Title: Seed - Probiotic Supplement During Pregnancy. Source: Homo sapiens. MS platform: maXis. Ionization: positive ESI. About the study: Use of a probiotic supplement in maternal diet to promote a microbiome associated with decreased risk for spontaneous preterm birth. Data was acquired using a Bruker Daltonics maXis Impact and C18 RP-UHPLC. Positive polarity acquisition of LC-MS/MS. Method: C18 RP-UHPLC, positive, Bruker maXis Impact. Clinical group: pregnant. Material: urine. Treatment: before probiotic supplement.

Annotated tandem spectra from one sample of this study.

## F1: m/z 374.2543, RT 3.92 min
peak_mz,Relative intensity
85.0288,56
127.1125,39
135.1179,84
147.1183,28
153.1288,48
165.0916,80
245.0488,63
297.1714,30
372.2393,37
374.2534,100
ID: acylcarnitine; CAR 12:1;O2; C19H35NO6; [M+H]+. The places of the oxygens and of any double bond are not determined.
Peak assignments: 374.2534 C19H36NO6+ precursor | 297.1714 C16H25O5+ loss of C3H11NO | 165.0916 C10H13O2+ | 153.1288 C10H17O+ | 147.1183 C11H15+ | 135.1179 C10H15+ | 127.1125 C8H15O+ | 85.0288 C4H5O2+

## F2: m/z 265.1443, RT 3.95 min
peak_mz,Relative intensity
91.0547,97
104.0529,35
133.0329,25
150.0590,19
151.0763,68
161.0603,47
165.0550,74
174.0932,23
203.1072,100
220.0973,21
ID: Composition C15H21O4+; not identified further. Confidence 0.99.
Peak assignments: 203.1072 C13H15O2+ loss of C2H6O2 | 165.0550 C9H9O3+ loss of C6H12O | 161.0603 C10H9O2+ loss of C5H12O2 | 151.0763 C9H11O2+ loss of C6H10O2 | 91.0547 C7H7+ loss of C8H14O4

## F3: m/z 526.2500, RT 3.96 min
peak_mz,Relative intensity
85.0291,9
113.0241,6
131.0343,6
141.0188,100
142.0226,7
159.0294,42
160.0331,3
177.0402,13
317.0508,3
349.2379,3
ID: C22H40NO13+; most likely C22H36O13 as [M+NH4]+. No structure assigned. Confidence 0.95.
Peak assignments: 177.0402 C6H9O6+ | 159.0294 C6H7O5+ | 141.0188 C6H5O4+ | 131.0343 C5H7O4+ | 113.0241 C5H5O3+ | 85.0291 C4H5O2+

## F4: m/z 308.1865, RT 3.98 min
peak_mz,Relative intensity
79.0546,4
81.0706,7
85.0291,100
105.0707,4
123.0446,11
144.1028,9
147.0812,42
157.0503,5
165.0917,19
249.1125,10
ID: Composition C17H26NO4+; not identified further. Confidence 1.00.
Peak assignments: 249.1125 C14H17O4+ loss of C3H9N | 165.0917 C10H13O2+ loss of C7H13NO2 | 157.0503 C7H9O4+ loss of C10H17N | 147.0812 C10H11O+ loss of C7H15NO3 | 144.1028 C7H14NO2+ loss of C10H12O2 | 123.0446 C7H7O2+ loss of C10H19NO2 | 105.0707 C8H9+ | 85.0291 C4H5O2+ | 81.0706 C6H9+ | 79.0546 C6H7+

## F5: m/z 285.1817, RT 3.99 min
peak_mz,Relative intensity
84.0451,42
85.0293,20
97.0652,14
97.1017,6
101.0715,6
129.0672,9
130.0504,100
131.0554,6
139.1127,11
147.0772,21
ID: Composition C14H25N2O4+; not identified further. Confidence 1.00.
Peak assignments: 147.0772 C5H11N2O3+ loss of C9H14O | 139.1127 C9H15O+ loss of C5H10N2O3 | 130.0504 C5H8NO3+ loss of C9H17NO | 129.0672 C5H9N2O2+ loss of C9H16O2 | 101.0715 C4H9N2O+ loss of C10H16O3 | 97.1017 C7H13+ loss of C7H12N2O4 | 97.0652 C6H9O+ loss of C8H16N2O3 | 85.0293 C4H5O2+ | 84.0451 C4H6NO+

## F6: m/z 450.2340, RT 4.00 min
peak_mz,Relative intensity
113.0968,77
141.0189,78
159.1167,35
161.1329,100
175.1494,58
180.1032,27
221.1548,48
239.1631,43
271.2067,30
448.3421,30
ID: Composition C20H36NO10+; not identified further. Confidence 0.93.
Peak assignments: 271.2067 C19H27O+ loss of CH9NO9 | 221.1548 C14H21O2+ | 180.1032 C10H14NO2+ | 175.1494 C13H19+ | 161.1329 C12H17+ | 141.0189 C6H5O4+ | 113.0968 C7H13O+

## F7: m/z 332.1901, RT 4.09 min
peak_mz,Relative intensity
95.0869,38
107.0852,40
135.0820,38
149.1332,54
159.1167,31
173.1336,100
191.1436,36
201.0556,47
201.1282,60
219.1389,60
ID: Composition C16H30NO4S+; not identified further. Confidence 0.90.
Peak assignments: 219.1389 C14H19O2+ loss of C2H11NO2S | 201.1282 C14H17O+ loss of C2H13NO3S | 191.1436 C13H19O+ loss of C3H11NO3S | 173.1336 C13H17+ loss of C3H13NO4S | 159.1167 C12H15+ loss of C4H15NO4S | 149.1332 C11H17+ loss of C5H13NO4S | 135.0820 C9H11O+ loss of C7H19NO3S | 107.0852 C8H11+ | 95.0869 C7H11+

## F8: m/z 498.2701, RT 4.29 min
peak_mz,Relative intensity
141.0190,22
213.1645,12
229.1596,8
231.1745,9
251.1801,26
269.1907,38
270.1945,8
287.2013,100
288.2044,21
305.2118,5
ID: C25H40NO9+; most likely C25H36O9 as [M+NH4]+. No structure assigned. Class: Steroids and steroid derivatives. Confidence 0.91.
Peak assignments: 305.2118 C19H29O3+ loss of C6H11NO6 | 287.2013 C19H27O2+ | 269.1907 C19H25O+ | 251.1801 C19H23+ | 231.1745 C16H23O+ | 229.1596 C16H21O+ | 213.1645 C16H21+ | 141.0190 C6H5O4+
Candidates for C25H36O9 [M+NH4]+, with the chance of each: 11-Oxo-androsterone glucuronide, CC12CC(=O)C3C(CCC4CC(OC5OC(C(=O)O)C(O)C(O)C5O)CCC43C)C1CCC2=O: 0.10 | other: 0.90

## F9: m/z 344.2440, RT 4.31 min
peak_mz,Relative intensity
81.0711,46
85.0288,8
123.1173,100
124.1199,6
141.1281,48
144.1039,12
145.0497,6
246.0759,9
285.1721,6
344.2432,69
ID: Composition C18H34NO5+; not identified further. Confidence 0.99.
Peak assignments: 344.2432 C18H34NO5+ precursor | 285.1721 C15H25O5+ loss of C3H9N | 145.0497 C6H9O4+ loss of C12H25NO | 141.1281 C9H17O+ | 123.1173 C9H15+ | 85.0288 C4H5O2+ | 81.0711 C6H9+

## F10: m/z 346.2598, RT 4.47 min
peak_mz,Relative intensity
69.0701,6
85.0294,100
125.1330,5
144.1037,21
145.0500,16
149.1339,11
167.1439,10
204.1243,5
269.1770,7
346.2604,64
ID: Level 3: CAR 11:0;O | C18H35NO5 | [M+H]+.
Peak assignments: 346.2604 C18H36NO5+ precursor | 269.1770 C15H25O4+ loss of C3H11NO | 204.1243 C9H18NO4+ loss of C9H18O | 167.1439 C11H19O+ loss of C7H17NO4 | 149.1339 C11H17+ loss of C7H19NO5 | 145.0500 C6H9O4+ | 125.1330 C9H17+ | 85.0294 C4H5O2+ | 69.0701 C5H9+

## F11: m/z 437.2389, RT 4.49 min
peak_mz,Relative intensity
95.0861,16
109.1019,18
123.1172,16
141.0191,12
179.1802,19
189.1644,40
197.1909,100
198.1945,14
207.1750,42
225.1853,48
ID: C20H37O10+; most likely C20H36O10 as [M+H]+. No structure assigned. Confidence 0.99.
Peak assignments: 225.1853 C14H25O2+ | 207.1750 C14H23O+ | 197.1909 C13H25O+ | 189.1644 C14H21+ | 179.1802 C13H23+ | 141.0191 C6H5O4+ | 123.1172 C9H15+ | 109.1019 C8H13+ | 95.0861 C7H11+

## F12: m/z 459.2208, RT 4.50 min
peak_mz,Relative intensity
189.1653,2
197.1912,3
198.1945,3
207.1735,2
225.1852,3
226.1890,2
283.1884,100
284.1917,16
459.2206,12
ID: C20H36NaO10+; most likely C20H36O10 as [M+Na]+. No structure assigned. Class: Fatty Acyls. Confidence 0.95.
Peak assignments: 459.2206 C20H36NaO10+ precursor | 283.1884 C14H28NaO4+ loss of C6H8O6
